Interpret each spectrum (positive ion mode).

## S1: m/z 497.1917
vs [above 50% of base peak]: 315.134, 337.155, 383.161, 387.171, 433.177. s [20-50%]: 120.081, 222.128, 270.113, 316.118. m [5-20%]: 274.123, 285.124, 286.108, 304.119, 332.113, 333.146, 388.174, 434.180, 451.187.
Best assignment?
The ion is C26H29N2O8+. Class: Carboxylic acids and derivatives. RT 261 s.
Peaks:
- 222.128 C16H16N+
- 270.113 C16H16NO3+
- 274.123 C19H16NO+
- 285.124 C16H17N2O3+
- 286.108 C16H16NO4+
- 304.119 C16H18NO5+
- 315.134 C17H19N2O4+
- 316.118 C17H18NO5+
- 332.113 C17H18NO6+
- 333.146 C17H21N2O5+
- 337.155 C20H21N2O3+
- 383.161 C21H23N2O5+
- 387.171 C24H23N2O3+
- 433.177 C25H25N2O5+
- 451.187 C25H27N2O6+

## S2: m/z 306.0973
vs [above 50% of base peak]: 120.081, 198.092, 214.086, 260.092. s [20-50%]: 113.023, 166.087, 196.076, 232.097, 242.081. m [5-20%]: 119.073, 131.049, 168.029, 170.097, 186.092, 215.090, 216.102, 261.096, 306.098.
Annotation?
The ion is C15H16NO6+. Class: Carboxylic acids and derivatives. RT 261 s.
Peaks:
- 113.023 C5H5O3+
- 131.049 C9H7O+
- 166.087 C9H12NO2+
- 168.029 C7H6NO4+
- 170.097 C12H12N+
- 186.092 C12H12NO+
- 196.076 C13H10NO+
- 198.092 C13H12NO+
- 214.086 C13H12NO2+
- 216.102 C13H14NO2+
- 232.097 C13H14NO3+
- 242.081 C14H12NO3+
- 260.092 C14H14NO4+
- 306.098 C15H16NO6+ precursor

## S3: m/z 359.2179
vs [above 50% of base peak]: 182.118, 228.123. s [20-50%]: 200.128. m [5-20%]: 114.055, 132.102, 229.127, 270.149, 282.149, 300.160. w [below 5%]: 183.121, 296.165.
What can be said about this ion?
Likely formula C17H30N2O6 ([M+H]+, ion C17H31N2O6+). Class: Carboxylic acids and derivatives. RT 262 s.
Peaks:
- 114.055 C5H8NO2+
- 132.102 C6H14NO2+
- 182.118 C10H16NO2+
- 200.128 C10H18NO3+
- 228.123 C11H18NO4+
- 270.149 C17H20NO2+

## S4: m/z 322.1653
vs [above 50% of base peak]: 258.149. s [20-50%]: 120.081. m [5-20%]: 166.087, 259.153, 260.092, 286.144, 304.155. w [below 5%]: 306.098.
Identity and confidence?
Likely formula C17H23NO5 ([M+H]+, ion C17H24NO5+). Class: Carboxylic acids and derivatives. RT 267 s.
Peaks:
- 166.087 C9H12NO2+
- 258.149 C16H20NO2+
- 260.092 C14H14NO4+
- 286.144 C17H20NO3+
- 304.155 C17H22NO4+

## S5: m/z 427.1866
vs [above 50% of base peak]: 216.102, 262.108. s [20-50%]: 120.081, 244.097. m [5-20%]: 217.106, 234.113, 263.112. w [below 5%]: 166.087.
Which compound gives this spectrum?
Likely formula C23H26N2O6 ([M+H]+, ion C23H27N2O6+). Class: Carboxylic acids and derivatives. RT 269 s.
Peaks:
- 166.087 C9H12NO2+
- 216.102 C13H14NO2+
- 234.113 C13H16NO3+
- 244.097 C14H14NO3+
- 262.108 C14H16NO4+
Chance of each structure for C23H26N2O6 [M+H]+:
- 12% O=C(CCCC(=O)NC(Cc1ccccc1)C(=O)O)NC(Cc1ccccc1)C(=O)O (in silico)
- 88% other

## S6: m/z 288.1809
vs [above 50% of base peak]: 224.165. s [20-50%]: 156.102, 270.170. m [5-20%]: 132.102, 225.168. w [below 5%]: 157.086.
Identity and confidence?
Likely formula C14H25NO5 ([M+H]+, ion C14H26NO5+). Class: Carboxylic acids and derivatives. RT 276 s.
Peaks:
- 132.102 C6H14NO2+
- 156.102 C8H14NO2+
- 224.165 C13H22NO2+
- 270.170 C14H24NO4+

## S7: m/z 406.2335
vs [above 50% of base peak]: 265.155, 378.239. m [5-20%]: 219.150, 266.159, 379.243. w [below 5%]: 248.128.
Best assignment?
Level 4: C21H31N3O5 | [M+H]+. RT 294 s.
Peaks:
- 219.150 C13H19N2O+
- 265.155 C14H21N2O3+
- 378.239 C20H32N3O4+

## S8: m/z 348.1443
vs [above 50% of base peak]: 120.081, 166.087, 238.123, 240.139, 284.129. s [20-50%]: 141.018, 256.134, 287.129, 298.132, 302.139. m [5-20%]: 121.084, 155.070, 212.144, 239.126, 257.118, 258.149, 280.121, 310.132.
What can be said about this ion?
Likely formula C18H21NO6 ([M+H]+, ion C18H22NO6+). Class: Carboxylic acids and derivatives. RT 338 s.
Peaks:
- 141.018 C6H5O4+
- 155.070 C8H11O3+
- 166.087 C9H12NO2+
- 212.144 C15H18N+
- 238.123 C16H16NO+
- 240.139 C16H18NO+
- 256.134 C16H18NO2+
- 257.118 C16H17O3+
- 258.149 C16H20NO2+
- 284.129 C17H18NO3+
- 287.129 C17H19O4+
- 302.139 C17H20NO4+

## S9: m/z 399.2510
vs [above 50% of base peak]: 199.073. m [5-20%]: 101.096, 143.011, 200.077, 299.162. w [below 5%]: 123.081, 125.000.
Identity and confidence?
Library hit: Tri(butoxyethyl)phosphate; C18H39O7P; [M+H]+; CCCCOCCOP(=O)(OCCOCCCC)OCCOCCCC. Belongs to Organic acids and derivatives > Organic phosphoric acids and derivatives. RT 449 s.
Peaks:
- 125.000 C2H6O4P+
- 143.011 C2H8O5P+
- 199.073 C6H16O5P+
- 299.162 C12H28O6P+ from *OP(=O)(OCCOCCCC)OCCOCCCC

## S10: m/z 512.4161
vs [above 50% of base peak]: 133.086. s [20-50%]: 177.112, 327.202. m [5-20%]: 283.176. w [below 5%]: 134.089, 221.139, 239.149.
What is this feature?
Likely formula C26H54O8 ([M+NH4]+, ion C26H58NO8+). Class: Organooxygen compounds. RT 467 s.
Peaks:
- 133.086 C6H13O3+
- 177.112 C8H17O4+
- 239.149 C10H23O6+
- 283.176 C12H27O7+
- 327.202 C14H31O8+
Chance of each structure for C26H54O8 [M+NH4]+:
- 38% Dodecylheptaglycol, CCCCCCCCCCCCOCCOCCOCCOCCOCCOCCOCCO
- 4% CCCCCCCCCCC(C)OCCOCCOCCOCCOCCOCCOCCO (in silico)
- 4% CCCCCCCC(CCCC)OCCOCCOCCOCCOCCOCCOCCO
- 54% other

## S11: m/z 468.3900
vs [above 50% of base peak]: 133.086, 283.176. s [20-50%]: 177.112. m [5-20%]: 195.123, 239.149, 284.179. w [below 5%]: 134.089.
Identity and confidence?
Likely formula C24H50O7 ([M+NH4]+, ion C24H54NO7+). Class: Organooxygen compounds. RT 468 s.
Peaks:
- 195.123 C8H19O5+
- 239.149 C10H23O6+
- 283.176 C12H27O7+
Chance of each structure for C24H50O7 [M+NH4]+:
- 30% Hexaethylene glycol monododecyl ether, CCCCCCCCCCCCOCCOCCOCCOCCOCCOCCO
- 7% CCCCCCCCCCC(C)OCCOCCOCCOCCOCCOCCO (in silico)
- 7% CC(C)CC(C)CC(CC(C)C)OCCOCCOCCOCCOCCOCCO
- 56% other

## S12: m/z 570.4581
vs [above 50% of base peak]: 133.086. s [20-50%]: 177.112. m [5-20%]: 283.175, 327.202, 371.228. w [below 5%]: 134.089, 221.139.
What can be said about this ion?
Likely formula C29H60O9 ([M+NH4]+, ion C29H64NO9+). Class: Organooxygen compounds. RT 480 s.
Peaks:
- 133.086 C6H13O3+
- 177.112 C8H17O4+
- 221.139 C10H21O5+
- 283.175 C12H27O7+
- 327.202 C14H31O8+
- 371.228 C16H35O9+
Chance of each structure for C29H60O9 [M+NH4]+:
- 27% CCCCCCCCCCCC(C)OCCOCCOCCOCCOCCOCCOCCOCCO
- 18% CCCCCCCCCCCCCOCCOCCOCCOCCOCCOCCOCCOCCO
- 55% other

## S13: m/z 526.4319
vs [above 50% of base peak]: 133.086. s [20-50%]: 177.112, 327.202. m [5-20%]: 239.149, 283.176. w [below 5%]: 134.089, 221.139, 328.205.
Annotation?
Likely formula C27H56O8 ([M+NH4]+, ion C27H60NO8+). Class: Organooxygen compounds. RT 481 s.
Peaks:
- 239.149 C10H23O6+
- 283.176 C12H27O7+
- 327.202 C14H31O8+
Chance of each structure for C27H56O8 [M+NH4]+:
- 17% CCCCCCCCCCCCCOCCOCCOCCOCCOCCOCCOCCO
- 9% CCCCCCCCCCCC(C)OCCOCCOCCOCCOCCOCCOCCO (in silico)
- 74% other

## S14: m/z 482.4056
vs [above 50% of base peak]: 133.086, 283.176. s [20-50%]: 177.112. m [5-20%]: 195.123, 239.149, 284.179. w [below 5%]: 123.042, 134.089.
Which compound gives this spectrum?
Likely formula C25H52O7 ([M+NH4]+, ion C25H56NO7+). Class: Organooxygen compounds. RT 481 s.
Peaks:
- 195.123 C8H19O5+
- 239.149 C10H23O6+
- 283.176 C12H27O7+
Chance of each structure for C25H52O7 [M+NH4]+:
- 24% CCCCCCCCCCCCCOCCOCCOCCOCCOCCOCCO
- 8% CCCCCCCCCCCC(C)OCCOCCOCCOCCOCCOCCO (in silico)
- 68% other

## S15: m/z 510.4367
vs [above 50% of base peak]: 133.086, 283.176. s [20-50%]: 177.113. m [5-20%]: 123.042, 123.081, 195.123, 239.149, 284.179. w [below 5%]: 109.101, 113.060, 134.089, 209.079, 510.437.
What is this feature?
Likely formula C27H56O7 ([M+NH4]+, ion C27H60NO7+). RT 483 s.
Peaks:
- 109.101 C8H13+
- 113.060 C6H9O2+
- 123.081 C8H11O+
- 195.123 C8H19O5+
- 239.149 C10H23O6+
- 283.176 C12H27O7+
- 510.437 C27H60NO7+ precursor
Chance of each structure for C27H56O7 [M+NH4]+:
- 33% CCCCCCCCCCCCCCCOCCOCCOCCOCCOCCOCCO
- 6% CCCCCCCCCCCCCC(C)OCCOCCOCCOCCOCCOCCO (in silico)
- 61% other

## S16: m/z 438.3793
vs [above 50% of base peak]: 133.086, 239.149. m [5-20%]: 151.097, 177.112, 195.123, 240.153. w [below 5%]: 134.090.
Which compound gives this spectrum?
Likely formula C23H48O6 ([M+NH4]+, ion C23H52NO6+). Class: Organooxygen compounds. RT 483 s.
Peaks:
- 151.097 C6H15O4+
- 195.123 C8H19O5+
- 239.149 C10H23O6+
Chance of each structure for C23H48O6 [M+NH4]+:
- 13% 2-[2-[2-[2-(2-tridecoxyethoxy)ethoxy]ethoxy]ethoxy]ethanol, CCCCCCCCCCCCCOCCOCCOCCOCCOCCO
- 12% CCCCCCCCCCCC(C)OCCOCCOCCOCCOCCO (in silico)
- 75% other

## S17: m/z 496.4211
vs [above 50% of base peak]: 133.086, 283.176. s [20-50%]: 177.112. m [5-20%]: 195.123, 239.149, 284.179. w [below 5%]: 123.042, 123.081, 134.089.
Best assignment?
Likely formula C26H54O7 ([M+NH4]+, ion C26H58NO7+). Class: Organooxygen compounds. RT 496 s.
Peaks:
- 195.123 C8H19O5+
- 239.149 C10H23O6+
- 283.176 C12H27O7+
Chance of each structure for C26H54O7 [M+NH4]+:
- 43% 3,6,9,12,15,18-Hexaoxadotriacontan-1-ol, CCCCCCCCCCCCCCOCCOCCOCCOCCOCCOCCO
- 7% CCCCCCCCCCCCC(C)OCCOCCOCCOCCOCCOCCO (in silico)
- 50% other

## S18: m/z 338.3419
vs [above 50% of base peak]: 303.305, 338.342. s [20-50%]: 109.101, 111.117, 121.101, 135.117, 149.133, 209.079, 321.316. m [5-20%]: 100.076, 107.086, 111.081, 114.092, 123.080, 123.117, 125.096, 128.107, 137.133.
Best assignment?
C22H43NO, [M+H]+: FA 22:1 amide or an isomer (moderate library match). Belongs to fatty acid amide. RT 507 s.
Peaks:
- 109.101 C8H13+
- 111.117 C8H15+
- 114.092 C6H12NO+
- 121.101 C9H13+
- 123.117 C9H15+
- 128.107 C7H14NO+
- 135.117 C10H15+
- 137.133 C10H17+
- 149.133 C11H17+
- 303.305 C22H39+
- 321.316 C22H41O+
- 338.342 C22H44NO+ precursor

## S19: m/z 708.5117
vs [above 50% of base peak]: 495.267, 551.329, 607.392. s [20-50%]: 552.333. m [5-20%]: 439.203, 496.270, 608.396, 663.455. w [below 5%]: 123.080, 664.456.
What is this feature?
No annotation. RT 521 s.

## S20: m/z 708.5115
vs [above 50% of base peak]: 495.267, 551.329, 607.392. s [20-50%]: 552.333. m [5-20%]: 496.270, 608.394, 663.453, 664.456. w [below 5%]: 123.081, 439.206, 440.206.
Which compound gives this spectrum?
Unassigned. RT 528 s.

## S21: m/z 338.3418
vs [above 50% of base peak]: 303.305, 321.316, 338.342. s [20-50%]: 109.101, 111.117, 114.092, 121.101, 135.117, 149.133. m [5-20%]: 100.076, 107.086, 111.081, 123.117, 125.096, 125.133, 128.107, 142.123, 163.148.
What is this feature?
[M+H]+ of FA 22:1 amide, C22H43NO; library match, given at the level the spectrum supports. The chain is known only by its carbons and double bonds. (fatty acid amide). RT 530 s.
Peaks:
- 109.101 C8H13+
- 111.117 C8H15+
- 114.092 C6H12NO+
- 121.101 C9H13+
- 123.117 C9H15+
- 125.133 C9H17+
- 128.107 C7H14NO+
- 135.117 C10H15+
- 142.123 C8H16NO+
- 149.133 C11H17+
- 163.148 C12H19+
- 303.305 C22H39+
- 321.316 C22H41O+
- 338.342 C22H44NO+ precursor

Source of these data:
Source: Streptomyces sp. OV198
Mass spectrometer: Q Exactive
Sample: extract: methanol-water (1:1); method: C18 reverse phase, positive mode, Q Exactive; strain: Streptomyces sp. OV198; material: culture supernatant; medium: R2A
Project: Populus trees 153 microbial isolates
Accession: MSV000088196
